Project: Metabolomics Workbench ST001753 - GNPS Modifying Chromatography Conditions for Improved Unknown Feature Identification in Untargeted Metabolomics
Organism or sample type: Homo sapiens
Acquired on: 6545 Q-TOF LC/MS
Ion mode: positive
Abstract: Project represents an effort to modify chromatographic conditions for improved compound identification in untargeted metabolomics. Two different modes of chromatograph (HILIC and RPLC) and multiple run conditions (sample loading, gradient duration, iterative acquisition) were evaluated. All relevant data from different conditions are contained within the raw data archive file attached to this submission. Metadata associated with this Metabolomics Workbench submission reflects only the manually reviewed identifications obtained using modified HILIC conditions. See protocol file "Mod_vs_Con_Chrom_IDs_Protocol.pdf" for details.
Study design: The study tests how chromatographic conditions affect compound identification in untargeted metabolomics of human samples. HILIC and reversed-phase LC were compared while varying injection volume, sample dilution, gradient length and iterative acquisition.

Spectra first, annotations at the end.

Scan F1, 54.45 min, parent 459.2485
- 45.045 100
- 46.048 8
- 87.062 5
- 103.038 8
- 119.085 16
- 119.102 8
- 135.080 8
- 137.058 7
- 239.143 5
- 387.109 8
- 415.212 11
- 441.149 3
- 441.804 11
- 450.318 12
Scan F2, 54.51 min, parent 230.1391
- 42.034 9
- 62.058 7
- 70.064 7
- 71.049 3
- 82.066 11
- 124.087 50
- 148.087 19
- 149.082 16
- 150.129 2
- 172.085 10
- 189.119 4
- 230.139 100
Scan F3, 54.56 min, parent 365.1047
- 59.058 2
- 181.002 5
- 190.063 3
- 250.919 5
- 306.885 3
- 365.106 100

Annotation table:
F1 (459.2485): No annotation.
F2 (230.1391): Ion formula C12H16N5+; adduct and structure open. Class: Diazines.
Annotated peaks: m/z 42.034 C2H4N+ (C10H12N4 lost); m/z 124.087 C6H10N3+ (C6H6N2 lost); m/z 148.087 C8H10N3+ (C4H6N2 lost); m/z 149.082 C7H9N4+ (C5H7N lost); m/z 230.139 C12H16N5+ precursor
F3 (365.1047): Unknown.
